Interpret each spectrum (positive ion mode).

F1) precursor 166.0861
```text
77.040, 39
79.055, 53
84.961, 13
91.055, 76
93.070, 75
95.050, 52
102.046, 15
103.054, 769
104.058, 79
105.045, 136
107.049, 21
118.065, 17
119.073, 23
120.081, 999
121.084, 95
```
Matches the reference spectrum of Phenylalanine. Formula C9H11NO2, ion [M+H]+, structure NC(Cc1ccccc1)C(=O)O. Stereochemistry is not determined. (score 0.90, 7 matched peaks). Retention time: 0.5 min.
Peak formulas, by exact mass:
79.055 C6H7+ from *c1ccccc1
91.055 C7H7+ benzyl/tropylium
93.070 C7H9+ from *Cc1ccccc1
95.050 C6H7O+ (C3H5NO lost)
103.054 C8H7+ (CH5NO2 lost)
118.065 C8H8N+ (CH4O2 lost)
120.081 C8H10N+ phenylalanine immonium

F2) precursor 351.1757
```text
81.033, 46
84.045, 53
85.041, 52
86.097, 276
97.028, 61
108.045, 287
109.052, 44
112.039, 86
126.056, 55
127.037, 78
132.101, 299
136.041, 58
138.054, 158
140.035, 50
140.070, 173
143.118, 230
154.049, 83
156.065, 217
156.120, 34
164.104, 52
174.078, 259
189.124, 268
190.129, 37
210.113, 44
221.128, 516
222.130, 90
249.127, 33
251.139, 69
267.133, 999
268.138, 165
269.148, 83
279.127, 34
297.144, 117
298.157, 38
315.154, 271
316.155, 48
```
Likely formula C14H26N2O8 ([M+H]+, ion C14H27N2O8+). Class: Carboxylic acids and derivatives. Retention time: 0.7 min.
Peak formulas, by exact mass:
81.033 C5H5O+
84.045 C4H6NO+
85.041 C3H5N2O+
86.097 C5H12N+
97.028 C5H5O2+
108.045 C6H6NO+
109.052 C3H9O4+
112.039 C5H6NO2+
126.056 C6H8NO2+
132.101 C6H14NO2+
136.041 C7H6NO2+
140.035 C6H6NO3+
140.070 C7H10NO2+
143.118 C7H15N2O+
154.049 C7H8NO3+
156.065 C7H10NO3+
174.078 C7H12NO4+
189.124 C8H17N2O3+
210.113 C11H16NO3+
221.128 C12H17N2O2+
251.139 C13H19N2O3+
297.144 C14H21N2O5+ (3 H2O lost)
315.154 C14H23N2O6+ (2 H2O lost)

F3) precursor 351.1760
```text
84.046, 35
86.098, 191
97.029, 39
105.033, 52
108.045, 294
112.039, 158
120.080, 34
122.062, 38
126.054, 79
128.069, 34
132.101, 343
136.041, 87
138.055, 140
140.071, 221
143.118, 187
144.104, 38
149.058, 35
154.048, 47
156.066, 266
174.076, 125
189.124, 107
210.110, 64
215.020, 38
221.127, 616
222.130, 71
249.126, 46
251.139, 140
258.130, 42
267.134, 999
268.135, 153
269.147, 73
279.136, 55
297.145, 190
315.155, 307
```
Likely formula C14H26N2O8 ([M+H]+, ion C14H27N2O8+). Class: Carboxylic acids and derivatives. Retention time: 0.7 min.
Peak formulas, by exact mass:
86.098 C5H12N+
105.033 C7H5O+
108.045 C6H6NO+
112.039 C5H6NO2+
126.054 C6H8NO2+
132.101 C6H14NO2+
136.041 C7H6NO2+
138.055 C7H8NO2+
140.071 C7H10NO2+
143.118 C7H15N2O+
156.066 C7H10NO3+
174.076 C7H12NO4+
189.124 C8H17N2O3+
249.126 C13H17N2O3+
251.139 C13H19N2O3+
267.134 C13H19N2O4+ (CH8O4 lost)
279.136 C14H19N2O4+ (H8O4 lost)
297.145 C14H21N2O5+ (3 H2O lost)
315.155 C14H23N2O6+ (2 H2O lost)

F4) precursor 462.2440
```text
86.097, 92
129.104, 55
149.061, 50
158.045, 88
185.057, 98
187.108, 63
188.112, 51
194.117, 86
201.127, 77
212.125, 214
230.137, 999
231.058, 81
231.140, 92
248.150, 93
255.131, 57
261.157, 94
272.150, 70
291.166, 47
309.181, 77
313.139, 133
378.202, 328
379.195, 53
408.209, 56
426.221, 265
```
Likely formula C20H35N3O9 ([M+H]+, ion C20H36N3O9+). Class: Carboxylic acids and derivatives. Retention time: 0.8 min.
Peak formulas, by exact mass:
86.097 C5H12N+
129.104 C6H13N2O+
149.061 C9H9O2+
158.045 C6H8NO4+
185.057 C7H9N2O4+
187.108 C8H15N2O3+
194.117 C11H16NO2+
201.127 C14H17O+
212.125 C6H18N3O5+
230.137 C11H20NO4+
248.150 C11H22NO5+
272.150 C13H22NO5+
309.181 C16H25N2O4+
313.139 C14H21N2O6+
378.202 C19H28N3O5+ (CH8O4 lost)
379.195 C17H31O9+ (C3H5N3 lost)
426.221 C20H32N3O7+ (2 H2O lost)
Possible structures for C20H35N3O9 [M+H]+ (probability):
CCC(C)C(NCC(=O)C(O)C(O)C(O)CO)C(=O)N1CCCC1C(=O)NC(C)C(=O)O (in silico): 9%
CC(C)CC(NCC(=O)C(O)C(O)C(O)CO)C(=O)N1CCCC1C(=O)NC(C)C(=O)O (in silico): 9%
none of these: 82%

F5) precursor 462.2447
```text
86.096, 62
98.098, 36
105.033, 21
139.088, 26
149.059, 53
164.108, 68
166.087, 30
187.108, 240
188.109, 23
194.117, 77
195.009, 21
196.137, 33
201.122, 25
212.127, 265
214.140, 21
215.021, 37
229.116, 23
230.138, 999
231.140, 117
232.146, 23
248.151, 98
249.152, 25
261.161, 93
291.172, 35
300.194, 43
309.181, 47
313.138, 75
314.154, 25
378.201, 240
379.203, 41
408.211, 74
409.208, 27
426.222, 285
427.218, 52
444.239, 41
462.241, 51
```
Likely formula C20H35N3O9 ([M+H]+, ion C20H36N3O9+). Class: Carboxylic acids and derivatives. Retention time: 0.9 min.
Peak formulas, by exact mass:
86.096 C5H12N+
149.059 C9H9O2+
164.108 C10H14NO+
187.108 C8H15N2O3+
230.138 C11H20NO4+
248.151 C11H22NO5+
300.194 C14H26N3O4+
309.181 C16H25N2O4+
426.222 C20H32N3O7+ (2 H2O lost)
444.239 C20H34N3O8+ (H2O lost)
Possible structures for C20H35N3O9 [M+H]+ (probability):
CCC(C)C(NCC(=O)C(O)C(O)C(O)CO)C(=O)N1CCCC1C(=O)NC(C)C(=O)O (in silico): 9%
CC(C)CC(NCC(=O)C(O)C(O)C(O)CO)C(=O)N1CCCC1C(=O)NC(C)C(=O)O (in silico): 9%
none of these: 82%

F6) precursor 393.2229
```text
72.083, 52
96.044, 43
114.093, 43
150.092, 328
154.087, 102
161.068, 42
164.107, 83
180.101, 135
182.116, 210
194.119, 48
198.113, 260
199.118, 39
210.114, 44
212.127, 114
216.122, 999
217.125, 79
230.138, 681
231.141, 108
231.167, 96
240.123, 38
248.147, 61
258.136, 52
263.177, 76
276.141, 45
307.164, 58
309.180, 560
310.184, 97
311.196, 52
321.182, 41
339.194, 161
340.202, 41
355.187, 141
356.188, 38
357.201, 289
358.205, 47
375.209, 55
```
Likely formula C17H32N2O8 ([M+H]+, ion C17H33N2O8+). Retention time: 1.3 min.
Peak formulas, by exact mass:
96.044 C5H6NO+
114.093 C6H12NO+
150.092 C9H12NO+
154.087 C8H12NO2+
164.107 C10H14NO+
182.116 C10H16NO2+
194.119 C11H16NO2+
198.113 C10H16NO3+
210.114 C11H16NO3+
212.127 C11H18NO3+
216.122 C10H18NO4+
230.138 C11H20NO4+
258.136 C12H20NO5+
263.177 C15H23N2O2+
309.180 C16H25N2O4+ (CH8O4 lost)
311.196 C16H27N2O4+ (CH6O4 lost)
321.182 C17H25N2O4+ (H8O4 lost)
339.194 C17H27N2O5+ (3 H2O lost)
357.201 C17H29N2O6+ (2 H2O lost)

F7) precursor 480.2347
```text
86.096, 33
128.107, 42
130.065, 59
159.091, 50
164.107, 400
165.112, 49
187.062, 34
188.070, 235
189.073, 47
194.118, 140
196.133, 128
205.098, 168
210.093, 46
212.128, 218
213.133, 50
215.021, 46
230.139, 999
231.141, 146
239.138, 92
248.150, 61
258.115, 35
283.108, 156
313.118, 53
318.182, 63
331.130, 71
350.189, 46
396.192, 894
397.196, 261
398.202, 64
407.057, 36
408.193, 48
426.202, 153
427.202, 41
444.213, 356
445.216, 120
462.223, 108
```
Likely formula C23H33N3O8 ([M+H]+, ion C23H34N3O8+). Class: Carboxylic acids and derivatives. Retention time: 2.9 min.
Peak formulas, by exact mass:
128.107 C7H14NO+
130.065 C9H8N+
164.107 C10H14NO+
188.070 C11H10NO2+
194.118 C11H16NO2+
196.133 C11H18NO2+
205.098 C11H13N2O2+
210.093 C14H12NO+
212.128 C11H18NO3+
215.021 C8H7O7+
230.139 C11H20NO4+
239.138 C12H19N2O3+
248.150 C11H22NO5+
318.182 C17H24N3O3+
331.130 C17H19N2O5+
350.189 C21H24N3O2+
396.192 C22H26N3O4+ (CH8O4 lost)
408.193 C23H26N3O4+ (H8O4 lost)
426.202 C23H28N3O5+ (3 H2O lost)
444.213 C23H30N3O6+ (2 H2O lost)
462.223 C23H32N3O7+ (H2O lost)
Possible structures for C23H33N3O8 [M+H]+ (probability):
CC(C)CC(NCC(=O)C(O)C(O)C(O)CO)C(=O)NC(Cc1c[nH]c2ccccc12)C(=O)O (in silico): 15%
CCC(C)C(NCC(=O)C(O)C(O)C(O)CO)C(=O)NC(Cc1c[nH]c2ccccc12)C(=O)O (in silico): 4%
none of these: 81%

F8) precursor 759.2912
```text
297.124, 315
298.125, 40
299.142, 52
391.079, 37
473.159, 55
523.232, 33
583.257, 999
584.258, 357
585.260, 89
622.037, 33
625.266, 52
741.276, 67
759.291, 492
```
Likely formula C39H42N4O12 ([M+H]+, ion C39H43N4O12+). Retention time: 4.8 min.
Peak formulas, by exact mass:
741.276 C39H41N4O11+ (H2O lost)
759.291 C39H43N4O12+ (precursor)

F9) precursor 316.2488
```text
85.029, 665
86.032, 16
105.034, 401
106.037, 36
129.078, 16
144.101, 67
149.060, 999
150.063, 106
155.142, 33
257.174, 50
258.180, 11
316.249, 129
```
Fragments are those of a acylcarnitine. Mass fits CAR 10:0, C17H33NO4, as [M+H]+. Retention time: 5.0 min.
Peak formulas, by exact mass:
85.029 C4H5O2+
105.034 C7H5O+
144.101 C7H14NO2+
149.060 C9H9O2+
257.174 C14H25O4+ (C3H9N lost)
316.249 C17H34NO4+ (precursor)

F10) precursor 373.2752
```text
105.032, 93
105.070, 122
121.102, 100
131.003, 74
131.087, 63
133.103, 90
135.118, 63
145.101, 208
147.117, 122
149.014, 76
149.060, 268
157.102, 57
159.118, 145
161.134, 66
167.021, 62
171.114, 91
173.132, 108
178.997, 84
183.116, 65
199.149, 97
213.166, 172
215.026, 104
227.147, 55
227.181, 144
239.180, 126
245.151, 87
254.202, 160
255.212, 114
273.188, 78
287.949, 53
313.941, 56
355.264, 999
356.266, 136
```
The ion is C24H37O3+. Class: Steroids and steroid derivatives. Retention time: 5.2 min.
Peak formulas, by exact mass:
105.032 C7H5O+
105.070 C8H9+
121.102 C9H13+
131.087 C10H11+
133.103 C10H13+
135.118 C10H15+
145.101 C11H13+
147.117 C11H15+
149.060 C9H9O2+
157.102 C12H13+
159.118 C12H15+
161.134 C12H17+
173.132 C13H17+
199.149 C15H19+
213.166 C16H21+
227.147 C16H19O+
227.181 C17H23+
239.180 C18H23+
255.212 C19H27+
273.188 C18H25O2+
355.264 C24H35O2+ (H2O lost)

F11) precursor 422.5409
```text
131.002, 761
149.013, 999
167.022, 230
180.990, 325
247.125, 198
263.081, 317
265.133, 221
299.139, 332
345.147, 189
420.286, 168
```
No annotation. Retention time: 5.5 min.

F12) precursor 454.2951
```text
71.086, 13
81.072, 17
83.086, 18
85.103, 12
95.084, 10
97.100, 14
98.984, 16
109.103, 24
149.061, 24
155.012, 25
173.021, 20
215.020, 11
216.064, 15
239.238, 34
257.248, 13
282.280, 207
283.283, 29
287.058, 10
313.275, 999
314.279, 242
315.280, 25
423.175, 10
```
[M+H]+ of LPE 16:0, C21H44NO7P (rule-based lipid annotation). Retention time: 6.5 min.
Peak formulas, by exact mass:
282.280 C18H36NO+
313.275 C19H37O3+

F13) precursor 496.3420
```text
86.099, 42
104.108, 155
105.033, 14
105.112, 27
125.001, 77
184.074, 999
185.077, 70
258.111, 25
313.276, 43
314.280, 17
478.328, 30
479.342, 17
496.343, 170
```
[M+H]+ of LPC 16:0, C24H50NO7P (rule-based lipid annotation). Branching and the place of the chain on the backbone are not determined. Retention time: 6.5 min.
Peak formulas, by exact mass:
104.108 C5H14NO+
125.001 C2H6O4P+
184.074 C5H15NO4P+
313.276 C19H37O3+
496.343 C24H51NO7P+ (precursor)

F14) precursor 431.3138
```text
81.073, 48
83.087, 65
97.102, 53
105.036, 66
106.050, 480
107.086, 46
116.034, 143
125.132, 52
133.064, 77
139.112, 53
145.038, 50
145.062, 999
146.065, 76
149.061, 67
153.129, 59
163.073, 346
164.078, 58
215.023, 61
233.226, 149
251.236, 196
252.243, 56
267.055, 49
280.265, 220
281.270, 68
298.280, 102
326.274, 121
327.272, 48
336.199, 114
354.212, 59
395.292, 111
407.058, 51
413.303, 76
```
Likely formula C22H42N2O6 ([M+H]+, ion C22H43N2O6+). Class: Carboxylic acids and derivatives. Retention time: 6.6 min.
Peak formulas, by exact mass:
83.087 C6H11+
97.102 C7H13+
105.036 C7H5O+
106.050 C3H8NO3+
107.086 C8H11+
116.034 C4H6NO3+
125.132 C9H17+
133.064 C9H9O+
139.112 C9H15O+
145.062 C5H9N2O3+
149.061 C9H9O2+
153.129 C10H17O+
163.073 C5H11N2O4+
251.236 C17H31O+
280.265 C18H34NO+
326.274 C19H36NO3+
395.292 C22H39N2O4+ (2 H2O lost)
413.303 C22H41N2O5+ (H2O lost)
Possible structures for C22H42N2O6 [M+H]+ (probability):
N-3-hydroxy-13-methyl-hexadecanoyl glycyl-serine, CC(C)CCCCCCCCCCCC(O)CC(=O)NCC(=O)NC(CO)C(=O)O: 30%
CCCC(C)CCCCCCCCCC(O)CC(=O)NCC(=O)NC(CO)C(=O)O: 6%
none of these: 64%

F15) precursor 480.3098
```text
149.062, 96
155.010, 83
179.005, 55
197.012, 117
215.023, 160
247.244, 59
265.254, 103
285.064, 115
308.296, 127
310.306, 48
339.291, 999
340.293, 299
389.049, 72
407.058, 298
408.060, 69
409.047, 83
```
Lipid: LPE 18:1 (C23H46NO7P, [M+H]+). The chain is known only by its carbons and double bonds. Retention time: 6.6 min.
Peak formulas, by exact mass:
149.062 C9H9O2+
155.010 C3H8O5P+
247.244 C18H31+
265.254 C18H33O+
308.296 C20H38NO+
339.291 C21H39O3+

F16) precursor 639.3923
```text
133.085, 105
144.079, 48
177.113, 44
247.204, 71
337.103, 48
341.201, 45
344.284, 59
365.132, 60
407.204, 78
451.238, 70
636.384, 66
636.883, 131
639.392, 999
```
Unknown. Retention time: 7.0 min.

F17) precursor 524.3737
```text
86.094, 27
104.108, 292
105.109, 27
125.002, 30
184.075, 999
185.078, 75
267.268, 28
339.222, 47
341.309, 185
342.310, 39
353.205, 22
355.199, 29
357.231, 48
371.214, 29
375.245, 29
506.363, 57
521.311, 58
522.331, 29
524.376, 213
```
Lipid: LPC 18:0 (C26H54NO7P, [M+H]+). The spectrum gives chain length, not branching or attachment site. Retention time: 7.2 min.
Peak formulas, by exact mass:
104.108 C5H14NO+
341.309 C21H41O3+
506.363 C26H53NO6P+ (H2O lost)
524.376 C26H55NO7P+ (precursor)

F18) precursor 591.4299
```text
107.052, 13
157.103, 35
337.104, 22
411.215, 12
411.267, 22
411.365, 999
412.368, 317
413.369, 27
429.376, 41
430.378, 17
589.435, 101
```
Likely formula C35H58O7 ([M+H]+, ion C35H59O7+). Retention time: 8.0 min.
Peak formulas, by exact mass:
411.365 C29H47O+
429.376 C29H49O2+
Possible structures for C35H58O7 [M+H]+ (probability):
CCC(CCC(C)C1CCC2C3C(=O)C=C4CC(OC5OC(CO)C(O)C(O)C5O)CCC4(C)C3CCC12C)C(C)C: 47%
none of these: 53%

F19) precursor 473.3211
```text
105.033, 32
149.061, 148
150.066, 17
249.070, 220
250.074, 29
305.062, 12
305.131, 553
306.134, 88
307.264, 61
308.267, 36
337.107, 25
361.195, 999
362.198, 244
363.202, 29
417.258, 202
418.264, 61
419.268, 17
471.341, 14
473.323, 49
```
Likely formula C29H45O3P ([M+H]+, ion C29H46O3P+). Class: Benzene and substituted derivatives. Retention time: 9.3 min.
Peak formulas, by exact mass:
305.131 C17H22O3P+
361.195 C21H30O3P+
417.258 C25H38O3P+ (C4H8 lost)
473.323 C29H46O3P+ (precursor)
Possible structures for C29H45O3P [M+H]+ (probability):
CC(C)(C)c1ccc(OP(C)(=O)Oc2ccc(C(C)(C)C)cc2C(C)(C)C)c(C(C)(C)C)c1: 25%
bis(2,4-ditert-butylphenyl) methyl phosphite, COP(Oc1ccc(C(C)(C)C)cc1C(C)(C)C)Oc1ccc(C(C)(C)C)cc1C(C)(C)C: 14%
Cc1cc(C(C)(C)C)c(OP(O)Oc2ccc(C(C)(C)C)cc2C(C)(C)C)c(C(C)(C)C)c1: 11%
none of these: 50%

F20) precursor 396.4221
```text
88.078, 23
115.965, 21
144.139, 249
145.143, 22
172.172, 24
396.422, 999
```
The ion is C26H54NO+. Retention time: 10.4 min.
Peak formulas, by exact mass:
144.139 C8H18NO+
172.172 C10H22NO+
396.422 C26H54NO+ (precursor)
Possible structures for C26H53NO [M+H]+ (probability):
N-octadecyloctanamide, CCCCCCCCCCCCCCCCCCNC(=O)CCCCCCC: 13%
CCCCCCCCCCCCCCCCCCNC(=O)C(CCC)CCC (in silico): 4%
none of these: 83%

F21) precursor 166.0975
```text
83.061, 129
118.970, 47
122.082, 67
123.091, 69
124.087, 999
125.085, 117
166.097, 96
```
Likely formula C8H11N3O ([M+H]+, ion C8H12N3O+). Retention time: 12.1 min.
Peak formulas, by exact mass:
83.061 C4H7N2+ (C4H5NO lost)
123.091 C7H11N2+ (HNCO lost)
124.087 C6H10N3+ (C2H2O lost)
166.097 C8H12N3O+ (precursor)
Possible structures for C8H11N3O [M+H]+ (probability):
N-(4,6-dimethylpyrimidin-2-yl)acetamide, CC(=O)Nc1nc(C)cc(C)n1: 5%
N-(2,5-dimethylpyrimidin-4-yl)acetamide, CC(=O)Nc1nc(C)ncc1C (in silico): 5%
none of these: 90%

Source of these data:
Sample origin: Homo sapiens
MS platform: maXis
Preparation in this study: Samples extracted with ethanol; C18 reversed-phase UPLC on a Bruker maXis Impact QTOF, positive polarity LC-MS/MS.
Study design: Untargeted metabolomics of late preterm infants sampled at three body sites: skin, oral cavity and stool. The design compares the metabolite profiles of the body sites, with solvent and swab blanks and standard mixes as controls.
Method: C18 RP-UPLC maXis Impact positive mode
Material: feces
Clinical group: healthy late preterm infant
